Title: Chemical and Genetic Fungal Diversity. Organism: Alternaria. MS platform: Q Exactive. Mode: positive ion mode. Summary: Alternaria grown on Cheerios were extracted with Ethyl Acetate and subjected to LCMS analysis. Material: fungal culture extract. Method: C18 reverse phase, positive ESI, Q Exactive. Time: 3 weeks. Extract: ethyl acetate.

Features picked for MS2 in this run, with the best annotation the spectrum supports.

{"id": 1, "rtSec": 184, "z": "1+", "precursor": 253.0709, "masses": [81.0698, 95.0491, 95.0854, 102.0913, 105.0699, 113.0595, 121.1010, 123.1166, 133.0646, 133.1010, 161.0595, 189.0542, 193.0495, 207.0648, 208.0684, 211.0530, 211.1439, 212.1278, 217.0493, 217.1581, 235.0609], "heights": [59, 34, 33, 30, 30, 55, 35, 46, 32, 57, 33, 125, 46, 999, 79, 36, 30, 77, 102, 129, 51], "label": ["C6H9+", "", "", "", "", "C6H9O2+", "", "", "", "", "", "C11H9O3+", "C10H9O4+", "C11H11O4+", "", "", "", "", "C12H9O4+", "", ""]}
Interpretation: Likely formula C12H12O6 ([M+H]+, ion C12H13O6+). Estimated probability 0.93.

{"id": 2, "rtSec": 185, "z": "1+", "precursor": 212.1641, "masses": [57.0701, 67.0542, 70.0651, 71.0490, 81.0698, 85.0646, 86.0962, 87.0439, 93.0698, 95.0853, 97.0646, 107.0853, 109.1010, 125.0959, 128.0340, 151.0724, 165.0880, 170.0807, 170.1172, 177.1270, 195.1376, 212.1639], "heights": [999, 102, 158, 154, 75, 188, 85, 82, 65, 65, 729, 62, 144, 75, 132, 889, 100, 280, 60, 98, 510, 576], "label": ["C4H9+", "C5H7+", "C4H8N+", "C4H7O+", "C6H9+", "C5H9O+", "C5H12N+", "C4H7O2+", "C7H9+", "C7H11+", "C6H9O+", "C8H11+", "C8H13+", "C8H13O+", "", "", "", "", "C9H16NO2+", "C12H17O+", "C12H19O2+", "C12H22NO2+ (precursor)"]}
Interpretation: Ion formula C12H22NO2+; adduct and structure open. Estimated probability 0.99.

{"id": 3, "rtSec": 186, "z": "1+", "precursor": 261.0753, "masses": [81.0697, 95.0855, 97.0283, 102.0912, 116.1068, 121.0645, 123.1165, 125.0230, 138.0912, 161.1324, 177.0906, 187.0747, 202.1071, 205.0857, 215.0699, 216.0175, 217.0850, 219.0644, 233.0810, 238.0647, 243.0645, 261.0753], "heights": [50, 29, 44, 48, 55, 196, 70, 56, 45, 34, 174, 65, 32, 176, 42, 24, 85, 61, 57, 31, 165, 999], "label": ["C6H9+", "", "C5H5O2+", "", "", "C8H9O+", "", "C6H5O3+", "", "", "C11H13O2+", "C12H11O2+", "", "C12H13O3+", "C13H11O3+", "", "C13H13O3+", "C12H11O4+", "C13H13O4+", "", "C14H11O4+", "C14H13O5+ (precursor)"]}
Interpretation: Ion formula C14H13O5+; adduct and structure open. Estimated probability 0.98.

{"id": 4, "rtSec": 188, "z": "1+", "precursor": 118.0649, "masses": [53.0389, 55.0180, 55.0545, 57.0701, 58.0654, 59.0730, 60.0445, 65.0386, 72.0807, 91.0541, 95.0489, 100.0755, 100.1119, 118.0649], "heights": [15, 7, 8, 11, 15, 10, 26, 10, 68, 214, 40, 9, 8, 999], "label": ["C4H5+", "", "", "", "", "", "", "C5H5+", "", "C7H7+", "", "", "", "C8H8N+ (precursor)"]}
Interpretation: Ion formula C8H8N+; adduct and structure open. Estimated probability 1.00.

{"id": 5, "rtSec": 189, "z": "1+", "precursor": 226.1069, "masses": [68.0494, 85.0646, 97.0646, 107.0854, 121.1009, 134.0962, 150.0910, 152.1067, 153.1101, 162.0070, 163.0723, 164.0767, 165.0884, 167.0699, 173.0173, 180.1014, 182.0226, 184.0963, 198.1121, 199.1154, 209.1165, 226.1071], "heights": [95, 134, 286, 44, 50, 711, 210, 999, 48, 71, 427, 49, 121, 532, 46, 178, 98, 90, 791, 46, 46, 98], "label": ["C4H6N+", "C5H9O+", "C6H9O+", "C8H11+", "C9H13+", "C9H12N+", "C9H12NO+", "C9H14NO+", "", "", "", "", "", "C9H11O3+", "", "C10H14NO2+", "", "C9H14NO3+", "C10H16NO3+", "", "", "C11H16NO4+ (precursor)"]}
Interpretation: Likely formula C11H15NO4 ([M+H]+, ion C11H16NO4+). Estimated probability 0.85.

{"id": 6, "rtSec": 190, "z": "1+", "precursor": 161.1322, "masses": [67.0543, 69.0698, 79.0541, 81.0698, 91.0541, 93.0698, 95.0854, 105.0697, 106.0731, 107.0854, 118.0649, 119.0854, 120.0442, 120.0805, 133.0647, 133.1010, 134.0595, 137.9866, 138.0340, 138.9857, 144.0442, 161.1321], "heights": [102, 43, 40, 210, 118, 72, 73, 597, 35, 33, 329, 430, 53, 38, 132, 194, 31, 90, 274, 62, 55, 999], "label": ["C5H7+", "C5H9+", "C6H7+", "C6H9+", "C7H7+", "C7H9+", "C7H11+", "C8H9+", "", "C8H11+", "", "C9H11+", "", "", "", "C10H13+", "", "", "", "", "", "C12H17+ (precursor)"]}
Interpretation: Ion formula C12H17+; adduct and structure open. Estimated probability 0.99.

{"id": 7, "rtSec": 191, "z": "1+", "precursor": 175.0751, "masses": [58.0653, 69.0698, 86.0961, 91.0540, 111.0805, 119.0852, 125.0023, 128.1067, 129.0700, 130.0647, 131.0309, 134.0600, 134.0708, 135.0439, 143.0698, 144.0560, 146.0593, 147.0801, 148.0742, 160.0515, 161.0560, 175.0749], "heights": [15, 13, 24, 42, 11, 20, 23, 11, 11, 20, 11, 16, 128, 18, 14, 12, 12, 191, 28, 329, 21, 999], "label": ["", "", "", "C7H7+", "", "C9H11+", "", "", "", "", "", "", "", "C8H7O2+", "", "", "", "C10H11O+", "", "C10H8O2+•", "", "C11H11O2+ (precursor)"]}
Interpretation: Ion formula C11H11O2+; adduct and structure open. Estimated probability 1.00.
Possible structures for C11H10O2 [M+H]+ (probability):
4-Methoxy-1-naphthol, COc1ccc(O)c2ccccc12 37%
8-Methoxynaphthalene-1-ol, COc1cccc2cccc(O)c12 6%
5-methoxynaphthalen-1-ol, COc1cccc2c(O)cccc12 6%
something else 51%

{"id": 8, "rtSec": 192, "z": "1+", "precursor": 301.0701, "masses": [163.0723, 189.0542, 217.0490, 218.0524, 241.0838, 243.0282, 259.0595, 283.0591, 301.0699], "heights": [32, 100, 999, 73, 56, 42, 176, 61, 243], "label": ["", "C11H9O3+", "C12H9O4+", "", "", "C13H7O5+", "C14H11O5+", "C16H11O5+", "C16H13O6+ (precursor)"]}
Interpretation: Ion formula C16H13O6+; adduct and structure open. Estimated probability 1.00.
